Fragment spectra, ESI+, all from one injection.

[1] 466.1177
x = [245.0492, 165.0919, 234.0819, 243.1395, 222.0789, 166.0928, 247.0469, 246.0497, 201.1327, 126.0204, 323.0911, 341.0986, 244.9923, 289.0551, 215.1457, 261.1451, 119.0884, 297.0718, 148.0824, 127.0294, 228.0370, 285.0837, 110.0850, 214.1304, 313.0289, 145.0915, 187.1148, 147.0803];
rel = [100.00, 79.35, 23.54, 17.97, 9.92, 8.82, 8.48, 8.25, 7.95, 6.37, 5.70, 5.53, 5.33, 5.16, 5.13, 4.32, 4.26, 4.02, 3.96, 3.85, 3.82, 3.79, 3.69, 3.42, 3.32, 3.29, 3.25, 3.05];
Composition C18H28NO9S2+; not identified further. RT 3.2 min.
Peaks:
  245.0492 C7H17O5S2+
  243.1395 C13H23O2S+
  222.0789 C8H16NO4S+
  215.1457 C12H23OS+
  126.0204 C2H8NO3S+
  119.0884 C6H15S+

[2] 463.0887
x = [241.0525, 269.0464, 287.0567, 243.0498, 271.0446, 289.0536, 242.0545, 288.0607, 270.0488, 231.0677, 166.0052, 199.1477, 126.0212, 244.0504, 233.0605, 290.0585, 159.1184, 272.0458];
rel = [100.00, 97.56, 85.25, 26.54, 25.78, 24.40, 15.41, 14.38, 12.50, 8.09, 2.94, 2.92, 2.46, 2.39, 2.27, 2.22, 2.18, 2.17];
C21H19ClN2O8, [M+H]+: O=C1Nc2ccc(Cl)cc2C(c2ccccc2)=NC1OC1OC(C(=O)O)C(O)C(O)C1O or an isomer (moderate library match). RT 3.7 min.
Peaks:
  287.0567 C15H12ClN2O2+ loss of C6H8O6
  269.0464 C15H10ClN2O+ loss of C6H10O7
  241.0525 C14H10ClN2+

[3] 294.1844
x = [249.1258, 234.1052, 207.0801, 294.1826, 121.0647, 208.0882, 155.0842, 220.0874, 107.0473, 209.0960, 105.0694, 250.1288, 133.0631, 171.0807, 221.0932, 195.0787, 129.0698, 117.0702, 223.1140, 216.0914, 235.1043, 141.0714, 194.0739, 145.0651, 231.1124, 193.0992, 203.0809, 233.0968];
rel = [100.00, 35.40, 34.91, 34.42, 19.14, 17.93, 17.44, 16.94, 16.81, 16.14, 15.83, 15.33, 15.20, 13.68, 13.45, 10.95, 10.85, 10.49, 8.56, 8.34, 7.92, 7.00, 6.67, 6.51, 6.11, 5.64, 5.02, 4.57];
Composition C20H24NO+; not identified further. Class: Dibenzocycloheptenes. RT 4.0 min.
Peaks:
  294.1826 C20H24NO+ (precursor)
  249.1258 C18H17O+ loss of C2H7N
  220.0874 C16H12O+•
  209.0960 C15H13O+ loss of C5H11N
  208.0882 C15H12O+•
  207.0801 C15H11O+ loss of C5H13N
  195.0787 C14H11O+ loss of C6H13N
  193.0992 C15H13+ loss of C5H11NO
  171.0807 C12H11O+ loss of C8H13N
  155.0842 C12H11+ loss of C8H13NO
  145.0651 C10H9O+ loss of C10H15N
  129.0698 C10H9+ loss of C10H15NO
  121.0647 C8H9O+ loss of C12H15N
  117.0702 C9H9+ loss of C11H15NO
  105.0694 C8H9+ loss of C12H15NO

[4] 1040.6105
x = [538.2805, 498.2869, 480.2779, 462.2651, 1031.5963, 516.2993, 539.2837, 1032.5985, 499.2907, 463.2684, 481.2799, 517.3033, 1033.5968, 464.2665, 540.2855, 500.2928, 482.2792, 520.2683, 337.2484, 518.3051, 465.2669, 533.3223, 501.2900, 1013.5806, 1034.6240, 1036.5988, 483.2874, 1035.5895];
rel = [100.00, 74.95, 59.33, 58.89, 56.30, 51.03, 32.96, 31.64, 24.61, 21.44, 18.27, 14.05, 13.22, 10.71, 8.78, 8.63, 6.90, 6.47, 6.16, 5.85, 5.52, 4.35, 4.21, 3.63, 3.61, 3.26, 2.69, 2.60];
No confident match or formula. RT 4.1 min.

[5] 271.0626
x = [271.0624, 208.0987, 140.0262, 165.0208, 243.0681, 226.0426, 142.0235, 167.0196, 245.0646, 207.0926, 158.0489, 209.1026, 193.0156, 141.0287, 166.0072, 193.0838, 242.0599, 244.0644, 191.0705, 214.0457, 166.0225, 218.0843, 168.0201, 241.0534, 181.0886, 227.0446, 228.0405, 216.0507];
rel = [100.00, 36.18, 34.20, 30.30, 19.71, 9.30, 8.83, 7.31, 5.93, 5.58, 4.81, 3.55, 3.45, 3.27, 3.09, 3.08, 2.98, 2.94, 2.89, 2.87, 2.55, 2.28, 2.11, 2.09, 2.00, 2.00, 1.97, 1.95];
C15H12ClN2O+; most likely C15H11ClN2O as [M+H]+. No structure assigned. Class: Benzodiazepines. RT 4.3 min.
Possible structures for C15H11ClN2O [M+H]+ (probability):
  Nordiazepam, OC1=Nc2ccc(Cl)cc2C(c2ccccc2)=NC1, p=0.30
  7-chloro-5-phenyl-1H-1,4-benzodiazepin-3-ol, OC1=CNc2ccc(Cl)cc2C(c2ccccc2)=N1, p=0.16
  6-chloro-3-phenyl-2H-quinoxaline-1-carbaldehyde, O=CN1CC(c2ccccc2)=Nc2cc(Cl)ccc21, p=0.06
  8-chloro-5-phenyl-1,3-dihydro-1,4-benzodiazepin-2-one, O=C1CN=C(c2ccccc2)c2ccc(Cl)cc2N1, p=0.06
  6-chloro-4-phenyl-1,2-dihydroquinazoline-2-carbaldehyde, O=CC1N=C(c2ccccc2)c2cc(Cl)ccc2N1, p=0.05
  something else, p=0.37
Peaks:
  271.0624 C15H12ClN2O+ (precursor)
  243.0681 C14H12ClN2+ loss of CO
  241.0534 C14H10ClN2+ loss of CH2O
  226.0426 C14H9ClN+ loss of CH3NO
  208.0987 C14H12N2+•
  207.0926 C14H11N2+ loss of CHClO
  193.0156 C9H6ClN2O+ loss of C6H6
  165.0208 C8H6ClN2+ loss of C7H6O
  140.0262 C7H7ClN+ loss of C8H5NO

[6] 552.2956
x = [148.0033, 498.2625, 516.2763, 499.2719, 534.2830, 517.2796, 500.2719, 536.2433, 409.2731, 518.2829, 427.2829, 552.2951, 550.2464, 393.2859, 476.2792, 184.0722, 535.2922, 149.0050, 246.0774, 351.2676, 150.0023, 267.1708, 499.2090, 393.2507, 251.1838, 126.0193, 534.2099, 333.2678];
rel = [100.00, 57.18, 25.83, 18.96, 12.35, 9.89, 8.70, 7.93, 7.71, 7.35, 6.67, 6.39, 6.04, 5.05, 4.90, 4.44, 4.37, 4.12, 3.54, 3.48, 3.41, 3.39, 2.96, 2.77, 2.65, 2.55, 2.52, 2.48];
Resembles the [M+Na]+ spectrum of (((3a,7a,14a)-3,7,14-trihydroxy-24-oxocholan-24-yl)amino)ethanesulfonic acid (CC(CCC(=O)NCCS(=O)(=O)O)C1CCC2(O)C3C(O)CC4CC(O)CCC4(C)C3CCC12C, m/z 538.2809); the precursor differs by +CH2. 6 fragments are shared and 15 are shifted. That gives C27H47NO7S ([M+Na]+). Probably one more CH2 (methylated form or homolog); the site is not known. Treat the relationship as a lead only. RT 4.5 min.
Peaks:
  552.2951 C27H47NNaO7S+ (precursor)
  534.2830 C27H45NNaO6S+ loss of H2O
  150.0023 C3H4NO6+
  126.0193 C5H4NO3+

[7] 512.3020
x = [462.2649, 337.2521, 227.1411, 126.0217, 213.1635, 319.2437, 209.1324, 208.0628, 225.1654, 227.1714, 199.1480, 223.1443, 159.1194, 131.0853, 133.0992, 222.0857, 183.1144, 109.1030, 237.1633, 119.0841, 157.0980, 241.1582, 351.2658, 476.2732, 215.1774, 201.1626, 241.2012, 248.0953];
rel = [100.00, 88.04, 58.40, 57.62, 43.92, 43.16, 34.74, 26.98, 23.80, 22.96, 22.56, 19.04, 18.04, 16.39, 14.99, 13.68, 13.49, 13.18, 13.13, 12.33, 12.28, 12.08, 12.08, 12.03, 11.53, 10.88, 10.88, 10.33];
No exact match. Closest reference: Taurocholic acid, CC(CCC(O)=NCCS(=O)(=O)O)C1CCC2C3C(O)CC4CC(O)CCC4(C)C3CC(O)C12C ([M+H-H2O]+ 498.2884), shifted by +14.0157 (+CH2). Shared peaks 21, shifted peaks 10. That gives C27H46NO6S+. The link is tentative. RT 4.5 min.
Peaks:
  462.2649 C26H40NO4S+ loss of CH6O2
  351.2658 C25H35O+ loss of C2H11NO5S
  337.2521 C24H33O+ loss of C3H13NO5S
  248.0953 C10H18NO4S+
  241.1582 C17H21O+
  237.1633 C18H21+
  227.1411 C16H19O+
  225.1654 C14H25S+
  215.1774 C16H23+
  213.1635 C16H21+
  209.1324 C16H17+
  208.0628 C7H14NO4S+
  201.1626 C15H21+
  199.1480 C15H19+
  159.1194 C9H19S+
  126.0217 C2H8NO3S+
  119.0841 C9H11+

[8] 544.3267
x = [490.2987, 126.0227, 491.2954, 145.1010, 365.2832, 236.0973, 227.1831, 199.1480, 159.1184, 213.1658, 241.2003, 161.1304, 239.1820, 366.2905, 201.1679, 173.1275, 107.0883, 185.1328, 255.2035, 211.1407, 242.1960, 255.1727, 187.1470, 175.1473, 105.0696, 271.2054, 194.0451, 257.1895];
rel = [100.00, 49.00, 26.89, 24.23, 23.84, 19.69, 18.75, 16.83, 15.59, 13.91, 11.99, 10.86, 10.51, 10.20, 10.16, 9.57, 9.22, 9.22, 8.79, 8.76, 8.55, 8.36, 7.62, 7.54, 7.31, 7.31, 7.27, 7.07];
C28H50NO7S+; most likely C28H49NO7S as [M+H]+. No structure assigned. Class: Steroids and steroid derivatives. RT 4.8 min.
Possible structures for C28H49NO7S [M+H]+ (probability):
  CC(CC(C)C1CCC2C3C(O)C(C)C4CC(O)CCC4(C)C3CC(O)C12C)C(=O)NCCS(=O)(=O)O, p=0.11
  CC(CCCCC(=O)NCCS(=O)(=O)O)C1CCC2C3C(O)CC4CC(O)CCC4(C)C3CC(O)C12C (in silico), p=0.08
  CCC1C(O)C2C3CCC(C(C)CCC(=O)NCCS(=O)(=O)O)C3(C)CC(O)C2C2(C)CCC(O)CC12, p=0.05
  CC12CCC(O)CC1CC(O)C1C2CC(O)C2(C)C1CCC2(C)C(C)(C)CCC(=O)NCCS(=O)(=O)O, p=0.03
  something else, p=0.73
Peaks:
  490.2987 C28H44NO4S+ loss of 3 H2O
  366.2905 C26H38O+•
  365.2832 C26H37O+ loss of C2H13NO6S
  271.2054 C19H27O+
  257.1895 C18H25O+
  255.1727 C18H23O+
  239.1820 C15H27S+
  227.1831 C14H27S+
  213.1658 C13H25S+
  201.1679 C12H25S+
  199.1480 C15H19+
  194.0451 C9H8NO4+
  187.1470 C14H19+
  185.1328 C14H17+
  175.1473 C13H19+
  145.1010 C11H13+
  126.0227 C2H8NO3S+
  105.0696 C8H9+

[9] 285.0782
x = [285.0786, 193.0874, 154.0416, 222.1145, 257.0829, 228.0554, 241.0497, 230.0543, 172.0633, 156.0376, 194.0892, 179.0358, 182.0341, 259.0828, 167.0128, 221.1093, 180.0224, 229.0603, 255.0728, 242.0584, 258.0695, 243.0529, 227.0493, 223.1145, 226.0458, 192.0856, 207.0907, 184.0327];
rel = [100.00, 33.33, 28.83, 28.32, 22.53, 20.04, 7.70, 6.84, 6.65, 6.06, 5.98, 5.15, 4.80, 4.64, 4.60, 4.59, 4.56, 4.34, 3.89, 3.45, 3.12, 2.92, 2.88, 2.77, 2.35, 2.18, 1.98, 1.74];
C16H14ClN2O+; most likely C16H13ClN2O as [M+H]+. No structure assigned. Class: Benzodiazepines. RT 4.8 min.
Peaks:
  285.0786 C16H14ClN2O+ (precursor)
  257.0829 C15H14ClN2+ loss of CO
  242.0584 C14H11ClN2+•
  228.0554 C14H11ClN+ loss of C2H3NO
  222.1145 C15H14N2+•
  207.0907 C14H11N2+ loss of C2H3ClO
  193.0874 C14H11N+•
  179.0358 C9H8ClN2+ loss of C7H6O
  172.0633 C10H8N2O+•
  167.0128 C8H6ClNO+•
  154.0416 C8H9ClN+ loss of C8H5NO

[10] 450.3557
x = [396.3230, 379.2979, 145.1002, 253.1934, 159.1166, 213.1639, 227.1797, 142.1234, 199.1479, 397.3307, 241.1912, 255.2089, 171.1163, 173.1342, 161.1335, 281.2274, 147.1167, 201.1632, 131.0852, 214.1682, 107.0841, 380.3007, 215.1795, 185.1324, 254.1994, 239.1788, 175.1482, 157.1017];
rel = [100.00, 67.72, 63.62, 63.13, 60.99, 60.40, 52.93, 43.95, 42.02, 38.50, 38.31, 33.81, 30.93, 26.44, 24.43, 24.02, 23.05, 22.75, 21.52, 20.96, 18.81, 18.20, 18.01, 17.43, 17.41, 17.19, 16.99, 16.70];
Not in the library, but it fragments like Anhydroscymnol (CC(CCC1OCC1CO)C1CCC2C3C(O)CC4CC(O)CCC4(C)C3CC(O)C12C) offset by -0.9840 = +HN -O. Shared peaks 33, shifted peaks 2. Ion C27H48NO4+, neutral C27H47NO4. The formula is firmer than the structure. RT 5.3 min.
Peaks:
  397.3307 C24H45O4+ loss of C3H3N
  396.3230 C27H42NO+ loss of 3 H2O
  379.2979 C27H39O+ loss of H9NO3
  239.1788 C18H23+
  227.1797 C17H23+
  215.1795 C16H23+
  213.1639 C16H21+
  201.1632 C15H21+
  199.1479 C15H19+
  185.1324 C14H17+
  175.1482 C13H19+
  171.1163 C13H15+
  159.1166 C12H15+
  157.1017 C12H13+
  147.1167 C11H15+
  145.1002 C11H13+
  131.0852 C10H11+
  107.0841 C8H11+

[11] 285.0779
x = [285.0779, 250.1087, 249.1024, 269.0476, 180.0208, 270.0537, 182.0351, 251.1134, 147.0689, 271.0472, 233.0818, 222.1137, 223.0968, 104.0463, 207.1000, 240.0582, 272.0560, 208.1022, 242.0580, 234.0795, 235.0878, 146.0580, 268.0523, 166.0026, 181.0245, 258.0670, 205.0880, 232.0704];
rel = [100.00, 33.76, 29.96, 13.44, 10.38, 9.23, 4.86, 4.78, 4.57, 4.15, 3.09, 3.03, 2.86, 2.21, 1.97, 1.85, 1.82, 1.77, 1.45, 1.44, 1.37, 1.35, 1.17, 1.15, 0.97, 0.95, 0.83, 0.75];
C16H14ClN2O+; most likely C16H13ClN2O as [M+H]+. No structure assigned. RT 5.5 min.
Possible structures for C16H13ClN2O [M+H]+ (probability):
  3-amino-6-chloro-1-methyl-4-phenylquinolin-2-one, Cn1c(=O)c(N)c(-c2ccccc2)c2cc(Cl)ccc21, p=0.29
  something else, p=0.71
Peaks:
  285.0779 C16H14ClN2O+ (precursor)
  270.0537 C15H11ClN2O+•
  269.0476 C15H10ClN2O+ loss of CH4
  250.1087 C16H14N2O+•
  249.1024 C16H13N2O+ loss of HCl
  240.0582 C15H11ClN+ loss of CH3NO
  235.0878 C15H11N2O+ loss of CH3Cl
  182.0351 C9H9ClNO+ loss of C7H5N
  180.0208 C9H7ClNO+ loss of C7H7N

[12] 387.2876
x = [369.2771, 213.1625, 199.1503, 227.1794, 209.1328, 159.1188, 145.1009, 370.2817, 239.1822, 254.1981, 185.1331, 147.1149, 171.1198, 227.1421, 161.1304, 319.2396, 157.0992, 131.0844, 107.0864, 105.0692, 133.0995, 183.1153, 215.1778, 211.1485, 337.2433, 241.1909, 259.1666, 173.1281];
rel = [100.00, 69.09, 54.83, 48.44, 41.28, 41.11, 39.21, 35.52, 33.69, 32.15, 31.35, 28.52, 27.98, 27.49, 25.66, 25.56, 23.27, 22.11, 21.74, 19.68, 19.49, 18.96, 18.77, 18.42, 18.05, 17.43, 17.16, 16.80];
[M+H-2H2O]+ of C25H42O5: Cholic Acid, Methyl Ester, COC(=O)CCC(C)C1CCC2C3C(O)CC4CC(O)CCC4(C)C3CC(O)C12C. Class: Steroids and steroid derivatives. RT 5.6 min.
Possible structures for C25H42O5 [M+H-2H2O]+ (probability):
  Cholic Acid, Methyl Ester, COC(=O)CCC(C)C1CCC2C3C(O)CC4CC(O)CCC4(C)C3CC(O)C12C, p=0.90
  something else, p=0.10
Peaks:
  369.2771 C25H37O2+ loss of H2O
  319.2396 C24H31+ loss of CH8O3
  227.1794 C17H23+ loss of C8H16O3
  227.1421 C16H19O+ loss of C9H20O2
  215.1778 C16H23+ loss of C9H16O3
  213.1625 C16H21+ loss of C9H18O3
  211.1485 C16H19+ loss of C9H20O3
  209.1328 C16H17+ loss of C9H22O3
  185.1331 C14H17+
  183.1153 C14H15+
  145.1009 C11H13+
  131.0844 C10H11+
  107.0864 C8H11+
  105.0692 C8H9+

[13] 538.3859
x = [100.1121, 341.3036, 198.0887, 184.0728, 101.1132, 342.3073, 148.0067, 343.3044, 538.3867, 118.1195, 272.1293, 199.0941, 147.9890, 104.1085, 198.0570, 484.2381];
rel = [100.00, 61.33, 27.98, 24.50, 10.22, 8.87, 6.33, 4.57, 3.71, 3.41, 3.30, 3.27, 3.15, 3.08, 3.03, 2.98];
C27H57NO7P+; most likely C27H56NO7P as [M+H]+. No structure assigned. Class: Glycerophospholipids. RT 6.7 min.
Peaks:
  538.3867 C27H57NO7P+ (precursor)
  341.3036 C21H41O3+ loss of C6H16NO4P
  198.0887 C6H17NO4P+
  100.1121 C6H14N+

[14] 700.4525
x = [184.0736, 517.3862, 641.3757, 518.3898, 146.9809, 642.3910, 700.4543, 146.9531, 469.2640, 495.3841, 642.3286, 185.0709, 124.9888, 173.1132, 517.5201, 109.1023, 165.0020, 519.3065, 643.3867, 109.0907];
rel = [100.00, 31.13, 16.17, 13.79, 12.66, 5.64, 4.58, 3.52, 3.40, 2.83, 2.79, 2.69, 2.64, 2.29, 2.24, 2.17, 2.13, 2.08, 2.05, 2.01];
Composition C35H68NNaO9P+; not identified further. Class: Glycerophospholipids. RT 7.3 min.
Peaks:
  700.4543 C35H68NNaO9P+ (precursor)
  641.3757 C32H59NaO9P+ loss of C3H9N

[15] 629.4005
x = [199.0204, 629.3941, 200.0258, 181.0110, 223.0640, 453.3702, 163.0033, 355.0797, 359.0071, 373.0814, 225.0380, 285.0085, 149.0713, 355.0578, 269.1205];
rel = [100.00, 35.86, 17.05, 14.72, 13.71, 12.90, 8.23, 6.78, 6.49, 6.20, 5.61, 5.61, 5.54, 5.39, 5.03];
C35H58NaO8+; most likely C35H58O8 as [M+Na]+. No structure assigned. RT 8.2 min.
Possible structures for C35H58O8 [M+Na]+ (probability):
  Cc1c(C)c2c(c(C)c1OC1OC(C(=O)O)C(O)C(O)C1O)CCC(C)(CCCC(C)CCCC(C)CCCC(C)C)O2 (in silico), p=0.14
  something else, p=0.86
Peaks:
  629.3941 C35H58NaO8+ (precursor)
  453.3702 C29H50NaO2+ loss of C6H8O6
  269.1205 C10H21O8+
  199.0204 C6H8NaO6+
  181.0110 C6H6NaO5+

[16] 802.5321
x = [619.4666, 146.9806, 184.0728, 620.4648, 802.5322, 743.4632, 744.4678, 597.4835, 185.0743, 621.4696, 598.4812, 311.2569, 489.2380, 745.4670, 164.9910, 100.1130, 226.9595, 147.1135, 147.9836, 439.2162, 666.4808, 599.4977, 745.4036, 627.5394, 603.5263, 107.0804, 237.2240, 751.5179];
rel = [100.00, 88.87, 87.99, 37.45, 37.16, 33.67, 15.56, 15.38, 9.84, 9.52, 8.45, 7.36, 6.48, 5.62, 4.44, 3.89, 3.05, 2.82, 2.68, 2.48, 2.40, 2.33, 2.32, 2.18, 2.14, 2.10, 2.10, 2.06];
C44H78NNaO8P+; most likely C44H78NO8P as [M+Na]+. No structure assigned. Class: Glycerophospholipids. RT 9.1 min.
Peaks:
  802.5322 C44H78NNaO8P+ (precursor)
  743.4632 C41H69NaO8P+ loss of C3H9N
  489.2380 C25H39NaO6P+
  164.9910 C2H7NaO5P+

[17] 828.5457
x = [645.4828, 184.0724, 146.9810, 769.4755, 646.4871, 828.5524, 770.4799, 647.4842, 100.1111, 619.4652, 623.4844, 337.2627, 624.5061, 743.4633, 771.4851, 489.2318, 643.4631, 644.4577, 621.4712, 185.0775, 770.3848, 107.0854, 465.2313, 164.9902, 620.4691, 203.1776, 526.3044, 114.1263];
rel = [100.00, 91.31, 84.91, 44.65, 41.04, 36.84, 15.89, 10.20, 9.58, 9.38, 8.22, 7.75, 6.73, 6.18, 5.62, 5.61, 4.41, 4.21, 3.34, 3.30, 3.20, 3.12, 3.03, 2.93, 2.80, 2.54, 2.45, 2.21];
Composition C46H80NNaO8P+; not identified further. Class: Glycerophospholipids. RT 9.3 min.
Peaks:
  828.5524 C46H80NNaO8P+ (precursor)
  769.4755 C43H71NaO8P+ loss of C3H9N
  743.4633 C41H69NaO8P+ loss of C5H11N
  644.4577 C33H68NNaO7P+ loss of C13H12O
  100.1111 C6H14N+

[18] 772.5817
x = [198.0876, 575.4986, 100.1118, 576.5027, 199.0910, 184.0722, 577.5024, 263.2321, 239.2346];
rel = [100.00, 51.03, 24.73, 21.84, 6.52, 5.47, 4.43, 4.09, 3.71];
C43H83NO8P+; most likely C43H82NO8P as [M+H]+. No structure assigned. Class: Glycerophospholipids. RT 9.8 min.
Peaks:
  575.4986 C37H67O4+ loss of C6H16NO4P
  198.0876 C6H17NO4P+
  100.1118 C6H14N+

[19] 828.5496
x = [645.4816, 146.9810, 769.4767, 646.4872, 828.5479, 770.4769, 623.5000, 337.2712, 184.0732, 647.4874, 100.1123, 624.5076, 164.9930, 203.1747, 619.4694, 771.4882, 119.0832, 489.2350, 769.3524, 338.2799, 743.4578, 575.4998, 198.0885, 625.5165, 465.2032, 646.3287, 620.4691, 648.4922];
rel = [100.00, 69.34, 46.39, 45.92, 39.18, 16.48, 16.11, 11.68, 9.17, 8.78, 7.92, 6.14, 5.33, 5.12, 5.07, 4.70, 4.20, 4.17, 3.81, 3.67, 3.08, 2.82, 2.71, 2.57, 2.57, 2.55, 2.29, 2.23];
C46H80NNaO8P+; most likely C46H80NO8P as [M+Na]+. No structure assigned. Class: Glycerophospholipids. RT 9.9 min.
Peaks:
  828.5479 C46H80NNaO8P+ (precursor)
  771.4882 C43H73NaO8P+ loss of C3H7N
  770.4769 C42H70NNaO8P+ loss of C4H10
  769.4767 C43H71NaO8P+ loss of C3H9N
  100.1123 C6H14N+

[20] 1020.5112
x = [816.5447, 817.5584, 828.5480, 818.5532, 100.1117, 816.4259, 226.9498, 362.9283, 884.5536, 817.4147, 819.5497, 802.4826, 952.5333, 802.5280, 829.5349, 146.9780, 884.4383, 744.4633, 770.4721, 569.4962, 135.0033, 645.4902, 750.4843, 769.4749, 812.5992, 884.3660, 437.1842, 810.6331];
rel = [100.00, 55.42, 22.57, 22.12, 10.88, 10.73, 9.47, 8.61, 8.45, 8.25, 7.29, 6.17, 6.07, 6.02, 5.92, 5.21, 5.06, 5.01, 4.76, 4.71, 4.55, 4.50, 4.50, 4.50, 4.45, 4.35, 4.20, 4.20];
Unknown. RT 10.0 min.

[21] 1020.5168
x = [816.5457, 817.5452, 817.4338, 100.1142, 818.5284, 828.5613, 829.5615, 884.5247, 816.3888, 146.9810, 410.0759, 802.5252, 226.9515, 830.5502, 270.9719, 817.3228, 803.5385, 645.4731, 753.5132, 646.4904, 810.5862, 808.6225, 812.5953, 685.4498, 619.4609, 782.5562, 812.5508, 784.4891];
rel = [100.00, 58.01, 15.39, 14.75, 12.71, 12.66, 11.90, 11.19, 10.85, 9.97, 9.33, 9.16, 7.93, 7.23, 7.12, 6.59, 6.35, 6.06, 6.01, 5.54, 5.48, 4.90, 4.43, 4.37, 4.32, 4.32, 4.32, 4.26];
No annotation. RT 10.1 min.

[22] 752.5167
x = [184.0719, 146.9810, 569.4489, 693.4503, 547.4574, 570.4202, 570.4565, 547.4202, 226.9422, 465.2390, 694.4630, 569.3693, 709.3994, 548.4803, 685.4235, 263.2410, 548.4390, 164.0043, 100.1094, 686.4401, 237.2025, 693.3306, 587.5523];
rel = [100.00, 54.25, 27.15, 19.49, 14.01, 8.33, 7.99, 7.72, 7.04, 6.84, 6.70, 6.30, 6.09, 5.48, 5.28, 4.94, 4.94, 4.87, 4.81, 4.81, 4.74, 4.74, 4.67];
Composition C40H76NNaO8P+; not identified further. Class: Glycerophospholipids. RT 10.1 min.
Peaks:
  570.4565 C31H66NNaO4P+ loss of C9H10O4
  570.4202 C30H62NNaO5P+ loss of C10H14O3
  465.2390 C23H39NaO6P+

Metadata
Source given for the study: animalia
Acquired on: maXis
Preparation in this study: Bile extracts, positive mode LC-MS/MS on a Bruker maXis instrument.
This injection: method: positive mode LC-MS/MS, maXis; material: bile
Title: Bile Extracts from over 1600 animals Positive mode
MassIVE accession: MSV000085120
